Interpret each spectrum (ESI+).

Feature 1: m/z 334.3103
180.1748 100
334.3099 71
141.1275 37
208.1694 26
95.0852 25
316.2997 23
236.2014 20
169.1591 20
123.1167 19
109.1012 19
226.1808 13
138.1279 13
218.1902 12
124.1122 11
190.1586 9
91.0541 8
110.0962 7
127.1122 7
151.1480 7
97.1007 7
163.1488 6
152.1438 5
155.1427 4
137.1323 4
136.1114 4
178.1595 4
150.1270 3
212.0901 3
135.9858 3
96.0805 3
Ion formula C22H40NO+; adduct and structure open. RT 25.0 min.
Peak assignments: 91.0541 = C7H7+ | 95.0852 = C7H11+ | 97.1007 = C7H13+ | 109.1012 = C8H13+ | 110.0962 = C7H12N+ | 123.1167 = C9H15+ | 124.1122 = C8H14N+ | 127.1122 = C8H15O+ | 137.1323 = C10H17+ (C12H23NO lost) | 138.1279 = C9H16N+ (C13H24O lost) | 141.1275 = C9H17O+ (C13H23N lost) | 151.1480 = C11H19+ (C11H21NO lost) | 152.1438 = C10H18N+ (C12H22O lost) | 155.1427 = C10H19O+ (C12H21N lost) | 163.1488 = C12H19+ (C10H21NO lost) | 169.1591 = C11H21O+ (C11H19N lost) | 180.1748 = C12H22N+ (C10H18O lost) | 190.1586 = C13H20N+ (C9H20O lost) | 208.1694 = C13H22NO+ (C9H18 lost) | 218.1902 = C15H24N+ (C7H16O lost) | 236.2014 = C15H26NO+ (C7H14 lost) | 316.2997 = C22H38N+ (H2O lost) | 334.3099 = precursor

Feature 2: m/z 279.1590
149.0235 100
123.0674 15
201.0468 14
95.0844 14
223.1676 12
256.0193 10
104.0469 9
Likely formula C16H22O4 ([M+H]+, ion C16H23O4+). Class: Benzene and substituted derivatives. RT 19.6 min.
Peak assignments: 149.0235 = C8H5O3+ (C8H18O lost)
Candidates for C16H22O4 [M+H]+, with the chance of each: 0.38 Dibutyl phthalate, CCCCOC(=O)c1ccccc1C(=O)OCCCC | 0.05 Diisobutyl phthalate, CC(C)COC(=O)c1ccccc1C(=O)OCC(C)C | 0.04 Octyl hydrogen phthalate, CCCCCCCCOC(=O)c1ccccc1C(=O)O | 0.03 2-Methyl butyl propyl phthalate, CCCOC(=O)c1ccccc1C(=O)OCC(C)CC | 0.50 not listed

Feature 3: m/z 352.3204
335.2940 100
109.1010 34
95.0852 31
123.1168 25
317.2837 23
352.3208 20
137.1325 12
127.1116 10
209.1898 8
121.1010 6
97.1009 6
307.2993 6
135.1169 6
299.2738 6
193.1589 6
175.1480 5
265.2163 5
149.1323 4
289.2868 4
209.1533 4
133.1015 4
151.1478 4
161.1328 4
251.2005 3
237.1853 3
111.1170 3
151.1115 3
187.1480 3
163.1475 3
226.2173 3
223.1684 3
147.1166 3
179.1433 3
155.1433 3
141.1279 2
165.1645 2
Ion formula C22H42NO2+; adduct and structure open. RT 22.2 min.
Peak assignments: 95.0852 = C7H11+ | 97.1009 = C7H13+ | 109.1010 = C8H13+ | 121.1010 = C9H13+ | 123.1168 = C9H15+ | 127.1116 = C8H15O+ | 135.1169 = C10H15+ | 137.1325 = C10H17+ | 149.1323 = C11H17+ | 175.1480 = C13H19+ (C9H23NO2 lost) | 193.1589 = C13H21O+ (C9H21NO lost) | 209.1533 = C13H21O2+ (C9H21N lost) | 209.1898 = C14H25O+ (C8H17NO lost) | 265.2163 = C17H29O2+ (C5H13N lost) | 299.2738 = C22H35+ (2 H2O + NH3 lost) | 307.2993 = C21H39O+ (CH3NO lost) | 317.2837 = C22H37O+ (H2O + NH3 lost) | 335.2940 = C22H39O2+ (NH3 lost) | 352.3208 = precursor

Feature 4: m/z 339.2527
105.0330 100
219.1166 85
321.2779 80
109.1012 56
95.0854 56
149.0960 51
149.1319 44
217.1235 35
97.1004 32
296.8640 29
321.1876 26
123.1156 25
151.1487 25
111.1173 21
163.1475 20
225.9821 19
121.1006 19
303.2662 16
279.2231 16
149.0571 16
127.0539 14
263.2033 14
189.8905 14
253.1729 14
Ion formula C20H35O4+; adduct and structure open. RT 14.5 min.
Peak assignments: 95.0854 = C7H11+ | 97.1004 = C7H13+ | 105.0330 = C7H5O+ | 109.1012 = C8H13+ | 111.1173 = C8H15+ | 121.1006 = C9H13+ | 127.0539 = C10H7+ | 149.0960 = C10H13O+ (C10H22O3 lost) | 149.1319 = C11H17+ (C9H18O4 lost) | 151.1487 = C11H19+ (C9H16O4 lost) | 163.1475 = C12H19+ (C8H16O4 lost)
Candidates for C20H34O4 [M+H]+, with the chance of each: 0.25 Nuapapuin b, C=C1CCCC(C)(C)C1CCC1(C)CCC(C(C)C(=O)OC)OO1 | 0.08 Nuapapuin a methyl ester, COC(=O)C(C)C1CCC(C)(CCC2=C(C)CCCC2(C)C)OO1 | 0.67 not listed

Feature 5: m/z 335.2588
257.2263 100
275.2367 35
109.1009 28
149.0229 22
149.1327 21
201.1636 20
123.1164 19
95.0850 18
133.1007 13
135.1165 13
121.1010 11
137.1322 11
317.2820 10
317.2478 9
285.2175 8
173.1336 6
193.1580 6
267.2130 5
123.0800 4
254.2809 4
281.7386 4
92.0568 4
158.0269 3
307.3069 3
Ion formula C21H35O3+; adduct and structure open. RT 22.1 min.
Peak assignments: 95.0850 = C7H11+ | 109.1009 = C8H13+ | 121.1010 = C9H13+ | 123.1164 = C9H15+ | 133.1007 = C10H13+ | 135.1165 = C10H15+ | 137.1322 = C10H17+ (C11H18O3 lost) | 149.1327 = C11H17+ (C10H18O3 lost) | 193.1580 = C13H21O+ (C8H14O2 lost) | 201.1636 = C15H21+ (C6H14O3 lost) | 257.2263 = C19H29+ (C2H6O3 lost) | 275.2367 = C19H31O+ (C2H4O2 lost) | 317.2478 = C21H33O2+ (H2O lost)

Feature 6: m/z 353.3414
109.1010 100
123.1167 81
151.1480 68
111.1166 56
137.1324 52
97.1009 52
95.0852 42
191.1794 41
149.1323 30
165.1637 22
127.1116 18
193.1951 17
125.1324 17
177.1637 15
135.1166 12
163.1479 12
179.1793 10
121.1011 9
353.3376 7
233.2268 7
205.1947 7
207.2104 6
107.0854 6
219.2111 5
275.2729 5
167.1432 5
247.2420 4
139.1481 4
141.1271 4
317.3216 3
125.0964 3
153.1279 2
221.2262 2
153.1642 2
Likely formula C23H44O2 ([M+H]+, ion C23H45O2+). RT 23.5 min.
Peak assignments: 95.0852 = C7H11+ | 97.1009 = C7H13+ | 107.0854 = C8H11+ | 109.1010 = C8H13+ | 111.1166 = C8H15+ | 121.1011 = C9H13+ | 123.1167 = C9H15+ | 125.1324 = C9H17+ | 127.1116 = C8H15O+ | 135.1166 = C10H15+ | 137.1324 = C10H17+ | 149.1323 = C11H17+ | 151.1480 = C11H19+ | 163.1479 = C12H19+ (C11H26O2 lost) | 165.1637 = C12H21+ (C11H24O2 lost) | 167.1432 = C11H19O+ (C12H26O lost) | 177.1637 = C13H21+ (C10H24O2 lost) | 179.1793 = C13H23+ (C10H22O2 lost) | 191.1794 = C14H23+ (C9H22O2 lost) | 193.1951 = C14H25+ (C9H20O2 lost) | 207.2104 = C15H27+ (C8H18O2 lost) | 275.2729 = C20H35+ (C3H10O2 lost) | 353.3376 = precursor

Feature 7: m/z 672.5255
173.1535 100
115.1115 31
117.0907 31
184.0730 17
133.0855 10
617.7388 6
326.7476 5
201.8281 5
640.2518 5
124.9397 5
Likely formula C34H70O11 ([M+NH4]+, ion C34H74NO11+). Class: Organooxygen compounds. RT 17.7 min.
Peak assignments: 115.1115 = C7H15O+ | 117.0907 = C6H13O2+ | 133.0855 = C6H13O3+ | 173.1535 = C10H21O2+ | 184.0730 = C9H12O4+•
Candidates for C34H70O11 [M+NH4]+, with the chance of each: 0.20 CCCCOC(C)COC(C)COC(C)COC(C)COC(C)COC(C)COC(C)COC(C)COC(C)COC(C)CO | 0.13 CCCCOCC(C)OCC(C)OCC(C)OCC(C)OCC(C)OCC(C)OCC(C)OCC(C)OCC(C)OCC(C)O (in silico) | 0.67 not listed

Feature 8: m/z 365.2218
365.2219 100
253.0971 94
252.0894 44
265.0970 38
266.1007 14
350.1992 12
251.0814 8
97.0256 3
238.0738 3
Likely formula C23H28N2O2 ([M+H]+, ion C23H29N2O2+). Class: Anthracenes. RT 24.6 min.
Peak assignments: 251.0814 = C15H11N2O2+ (C8H18 lost) | 252.0894 = C15H12N2O2+• | 253.0971 = C15H13N2O2+ (C8H16 lost) | 265.0970 = C16H13N2O2+ (C7H16 lost) | 350.1992 = C22H26N2O2+• | 365.2219 = precursor
Candidates for C23H28N2O2 [M+H]+, with the chance of each: 0.47 1-(methylamino)-4-(octylamino)anthracene-9,10-dione, CCCCCCCCNc1ccc(NC)c2c1C(=O)c1ccccc1C2=O | 0.18 1-(2-ethylhexylamino)-4-(methylamino)anthracene-9,10-dione, CCCCC(CC)CNc1ccc(NC)c2c1C(=O)c1ccccc1C2=O | 0.35 not listed

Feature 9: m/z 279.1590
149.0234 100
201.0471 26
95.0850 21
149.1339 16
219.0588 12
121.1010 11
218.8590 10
Likely formula C16H22O4 ([M+H]+, ion C16H23O4+). Class: Benzene and substituted derivatives. RT 24.3 min.
Peak assignments: 95.0850 = C7H11+ (C9H12O4 lost) | 121.1010 = C9H13+ (C7H10O4 lost) | 149.0234 = C8H5O3+ (C8H18O lost)
Candidates for C16H22O4 [M+H]+, with the chance of each: 0.35 Dibutyl phthalate, CCCCOC(=O)c1ccccc1C(=O)OCCCC | 0.03 Diisobutyl phthalate, CC(C)COC(=O)c1ccccc1C(=O)OCC(C)C | 0.62 not listed

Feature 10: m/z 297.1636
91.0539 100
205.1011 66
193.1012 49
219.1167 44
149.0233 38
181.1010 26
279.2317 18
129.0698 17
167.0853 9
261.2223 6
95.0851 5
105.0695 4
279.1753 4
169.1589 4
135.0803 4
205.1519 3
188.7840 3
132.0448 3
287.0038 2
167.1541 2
Ion formula C23H21+; adduct and structure open. RT 15.8 min.
Peak assignments: 91.0539 = C7H7+ | 95.0851 = C7H11+ | 105.0695 = C8H9+ (C15H12 lost) | 129.0698 = C10H9+ (C13H12 lost) | 167.0853 = C13H11+ (C10H10 lost) | 181.1010 = C14H13+ (C9H8 lost) | 193.1012 = C15H13+ (C8H8 lost) | 205.1011 = C16H13+ (C7H8 lost) | 219.1167 = C17H15+ (C6H6 lost)

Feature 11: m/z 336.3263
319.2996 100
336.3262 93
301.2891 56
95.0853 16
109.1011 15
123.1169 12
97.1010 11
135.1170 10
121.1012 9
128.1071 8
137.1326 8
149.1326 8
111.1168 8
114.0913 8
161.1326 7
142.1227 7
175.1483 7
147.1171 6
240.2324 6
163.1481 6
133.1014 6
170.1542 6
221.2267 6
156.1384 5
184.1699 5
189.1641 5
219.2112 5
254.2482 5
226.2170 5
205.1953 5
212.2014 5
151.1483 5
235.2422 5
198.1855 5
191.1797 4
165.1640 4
Ion formula C22H42NO+; adduct and structure open. RT 23.5 min.
Peak assignments: 95.0853 = C7H11+ | 97.1010 = C7H13+ | 109.1011 = C8H13+ | 111.1168 = C8H15+ | 114.0913 = C6H12NO+ | 121.1012 = C9H13+ | 123.1169 = C9H15+ | 128.1071 = C7H14NO+ | 133.1014 = C10H13+ | 135.1170 = C10H15+ | 137.1326 = C10H17+ (C12H25NO lost) | 142.1227 = C8H16NO+ (C14H26 lost) | 147.1171 = C11H15+ (C11H27NO lost) | 149.1326 = C11H17+ (C11H25NO lost) | 151.1483 = C11H19+ (C11H23NO lost) | 156.1384 = C9H18NO+ (C13H24 lost) | 161.1326 = C12H17+ (C10H25NO lost) | 163.1481 = C12H19+ (C10H23NO lost) | 165.1640 = C12H21+ (C10H21NO lost) | 170.1542 = C10H20NO+ (C12H22 lost) | 175.1483 = C13H19+ (C9H23NO lost) | 184.1699 = C11H22NO+ (C11H20 lost) | 191.1797 = C14H23+ (C8H19NO lost) | 198.1855 = C12H24NO+ (C10H18 lost) | 205.1953 = C15H25+ (C7H17NO lost) | 212.2014 = C13H26NO+ (C9H16 lost) | 219.2112 = C16H27+ (C6H15NO lost) | 221.2267 = C16H29+ (C6H13NO lost) | 226.2170 = C14H28NO+ (C8H14 lost) | 235.2422 = C17H31+ (C5H11NO lost) | 240.2324 = C15H30NO+ (C7H12 lost) | 254.2482 = C16H32NO+ (C6H10 lost) | 301.2891 = C22H37+ (H2O + NH3 lost) | 319.2996 = C22H39O+ (NH3 lost) | 336.3262 = precursor

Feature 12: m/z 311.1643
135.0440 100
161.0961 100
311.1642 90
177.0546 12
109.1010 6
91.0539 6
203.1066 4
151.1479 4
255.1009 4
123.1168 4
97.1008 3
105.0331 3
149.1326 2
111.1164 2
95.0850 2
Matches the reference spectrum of Avobenzone. Formula C20H22O3, ion [M+H]+, structure COc1ccc(C(=O)CC(=O)c2ccc(C(C)(C)C)cc2)cc1. No standard was run, so an isomer is possible. Class: Phenylpropanoids and polyketides > Linear 1,3-diarylpropanoids. RT 18.8 min.
Peak assignments: 95.0850 = C7H11+ | 97.1008 = C7H13+ | 105.0331 = C7H5O+ benzoyl | 109.1010 = C8H13+ | 111.1164 = C8H15+ | 123.1168 = C9H15+ (C11H8O3 lost) | 135.0440 = C8H7O2+ methylenedioxybenzyl or methoxybenzoyl | 149.1326 = C11H17+ (C9H6O3 lost) | 161.0961 = C11H13O+ (*C(=O)c1ccc(C(C)(C)C)cc1) | 177.0546 = C10H9O3+ (*C(=O)CC(=O)c1ccc(OC)cc1) | 203.1066 = C13H15O2+ (*C(=O)CC(=O)c1ccc(C(C)(C)C)cc1) | 255.1009 = C16H15O3+ (*c1ccc(C(=O)CC(=O)c2ccc(OC)cc2)cc1) | 311.1642 = precursor

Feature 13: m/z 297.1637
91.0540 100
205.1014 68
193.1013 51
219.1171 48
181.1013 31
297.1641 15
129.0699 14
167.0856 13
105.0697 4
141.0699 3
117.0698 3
Ion formula C23H21+; adduct and structure open. RT 14.4 min.
Peak assignments: 91.0540 = C7H7+ | 129.0699 = C10H9+ (C13H12 lost) | 167.0856 = C13H11+ (C10H10 lost) | 181.1013 = C14H13+ (C9H8 lost) | 193.1013 = C15H13+ (C8H8 lost) | 205.1014 = C16H13+ (C7H8 lost) | 219.1171 = C17H15+ (C6H6 lost) | 297.1641 = precursor

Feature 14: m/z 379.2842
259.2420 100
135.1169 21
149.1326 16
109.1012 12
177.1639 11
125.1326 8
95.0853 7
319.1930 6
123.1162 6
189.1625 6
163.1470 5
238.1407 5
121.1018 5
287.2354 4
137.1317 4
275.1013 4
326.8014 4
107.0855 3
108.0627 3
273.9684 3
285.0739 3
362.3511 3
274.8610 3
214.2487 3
Likely formula C23H38O4 ([M+H]+, ion C23H39O4+). Class: Prenol lipids. RT 21.9 min.
Peak assignments: 95.0853 = C7H11+ | 109.1012 = C8H13+ | 121.1018 = C9H13+ | 123.1162 = C9H15+ | 125.1326 = C9H17+ | 135.1169 = C10H15+ | 149.1326 = C11H17+ | 177.1639 = C13H21+ | 259.2420 = C19H31+ (C4H8O4 lost)

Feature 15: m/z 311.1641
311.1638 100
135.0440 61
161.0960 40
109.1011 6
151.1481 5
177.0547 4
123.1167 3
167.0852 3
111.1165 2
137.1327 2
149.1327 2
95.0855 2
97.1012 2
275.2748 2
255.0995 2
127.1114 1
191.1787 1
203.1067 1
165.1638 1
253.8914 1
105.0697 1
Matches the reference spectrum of Avobenzone. Formula C20H22O3, ion [M+H]+, structure COc1ccc(C(=O)CC(=O)c2ccc(C(C)(C)C)cc2)cc1. RT 17.9 min.
Peak assignments: 95.0855 = C7H11+ | 97.1012 = C7H13+ | 109.1011 = C8H13+ | 111.1165 = C8H15+ | 123.1167 = C9H15+ (C11H8O3 lost) | 135.0440 = C8H7O2+ methylenedioxybenzyl or methoxybenzoyl | 137.1327 = C10H17+ (C10H6O3 lost) | 149.1327 = C11H17+ (C9H6O3 lost) | 161.0960 = C11H13O+ (*C(=O)c1ccc(C(C)(C)C)cc1) | 177.0547 = C10H9O3+ (*C(=O)CC(=O)c1ccc(OC)cc1) | 203.1067 = C13H15O2+ (*C(=O)CC(=O)c1ccc(C(C)(C)C)cc1) | 311.1638 = precursor

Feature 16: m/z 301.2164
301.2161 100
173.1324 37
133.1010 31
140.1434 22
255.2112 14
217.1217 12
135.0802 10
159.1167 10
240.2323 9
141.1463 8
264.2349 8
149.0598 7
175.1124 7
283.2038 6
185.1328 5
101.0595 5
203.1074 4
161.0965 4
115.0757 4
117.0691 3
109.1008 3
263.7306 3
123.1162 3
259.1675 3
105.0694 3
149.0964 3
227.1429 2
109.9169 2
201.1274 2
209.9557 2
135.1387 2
Ion formula C20H29O2+; adduct and structure open. Class: Prenol lipids. RT 15.8 min.
Peak assignments: 101.0595 = C5H9O2+ | 105.0694 = C8H9+ (C12H20O2 lost) | 109.1008 = C8H13+ (C12H16O2 lost) | 115.0757 = C6H11O2+ (C14H18 lost) | 117.0691 = C9H9+ (C11H20O2 lost) | 123.1162 = C9H15+ (C11H14O2 lost) | 133.1010 = C10H13+ (C10H16O2 lost) | 135.0802 = C9H11O+ (C11H18O lost) | 149.0598 = C9H9O2+ (C11H20 lost) | 149.0964 = C10H13O+ (C10H16O lost) | 159.1167 = C12H15+ (C8H14O2 lost) | 161.0965 = C11H13O+ (C9H16O lost) | 173.1324 = C13H17+ (C7H12O2 lost) | 175.1124 = C12H15O+ (C8H14O lost) | 185.1328 = C14H17+ (C6H12O2 lost) | 201.1274 = C14H17O+ (C6H12O lost) | 203.1074 = C13H15O2+ (C7H14 lost) | 217.1217 = C14H17O2+ (C6H12 lost) | 227.1429 = C16H19O+ (C4H10O lost) | 255.2112 = C19H27+ (CH2O2 lost) | 301.2161 = precursor

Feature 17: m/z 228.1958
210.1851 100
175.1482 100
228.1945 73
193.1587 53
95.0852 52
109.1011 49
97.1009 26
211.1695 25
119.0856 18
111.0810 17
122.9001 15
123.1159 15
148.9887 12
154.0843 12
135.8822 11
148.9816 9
Likely formula C13H25NO2 ([M+H]+, ion C13H26NO2+). Class: Fatty Acyls. RT 21.6 min.
Peak assignments: 95.0852 = C7H11+ (C6H15NO2 lost) | 97.1009 = C7H13+ (C6H13NO2 lost) | 109.1011 = C8H13+ (C5H13NO2 lost) | 111.0810 = C7H11O+ (C6H15NO lost) | 119.0856 = C9H11+ (C4H15NO2 lost) | 123.1159 = C9H15+ (C4H11NO2 lost) | 175.1482 = C13H19+ (2 H2O + NH3 lost) | 193.1587 = C13H21O+ (H2O + NH3 lost) | 210.1851 = C13H24NO+ (H2O lost) | 211.1695 = C13H23O2+ (NH3 lost) | 228.1945 = precursor
Candidates for C13H25NO2 [M+H]+, with the chance of each: 0.31 13-aminotridec-8-enoic acid, NCCCCC=CCCCCCCC(=O)O | 0.69 not listed

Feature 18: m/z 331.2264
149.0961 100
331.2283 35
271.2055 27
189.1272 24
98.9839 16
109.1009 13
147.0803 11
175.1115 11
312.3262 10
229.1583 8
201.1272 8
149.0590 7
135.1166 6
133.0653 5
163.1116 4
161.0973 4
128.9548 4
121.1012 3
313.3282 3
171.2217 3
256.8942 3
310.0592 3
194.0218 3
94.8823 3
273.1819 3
Likely formula C21H30O3 ([M+H]+, ion C21H31O3+). RT 18.0 min.
Peak assignments: 109.1009 = C8H13+ | 133.0653 = C9H9O+ (C12H22O2 lost) | 135.1166 = C10H15+ (C11H16O3 lost) | 147.0803 = C10H11O+ (C11H20O2 lost) | 149.0590 = C9H9O2+ (C12H22O lost) | 149.0961 = C10H13O+ (C11H18O2 lost) | 163.1116 = C11H15O+ (C10H16O2 lost) | 175.1115 = C12H15O+ (C9H16O2 lost) | 189.1272 = C13H17O+ (C8H14O2 lost) | 201.1272 = C14H17O+ (C7H14O2 lost) | 229.1583 = C16H21O+ (C5H10O2 lost) | 271.2055 = C19H27O+ (C2H4O2 lost) | 331.2283 = precursor
Candidates for C21H30O3 [M+H]+, with the chance of each: 0.23 COC(=O)C1(C)CCCC2(C)Oc3ccc(C(C)C)cc3CCC21 | 0.07 Totarol-19-Carboxylic Acid, Methyl Ester, COC(=O)C1(C)CCCC2(C)c3ccc(O)c(C(C)C)c3CCC12 | 0.06 COC(=O)C1(C)CCCC2(C)c3cc(O)c(C(C)C)cc3CCC12 | 0.06 CCCc1cc2c(cc1O)C1(C)CCCC(C)(C(=O)OC)C1CC2 | 0.58 not listed

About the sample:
Source: Homo sapiens
Instrument: LTQ Orbitrap Velos
Study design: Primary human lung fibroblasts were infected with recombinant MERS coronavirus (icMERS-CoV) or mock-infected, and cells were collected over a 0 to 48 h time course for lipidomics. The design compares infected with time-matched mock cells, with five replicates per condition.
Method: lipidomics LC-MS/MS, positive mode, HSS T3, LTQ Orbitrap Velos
Treatment: icMERS-CoV infection
Time: 12 h
Material: primary lung fibroblasts
Title: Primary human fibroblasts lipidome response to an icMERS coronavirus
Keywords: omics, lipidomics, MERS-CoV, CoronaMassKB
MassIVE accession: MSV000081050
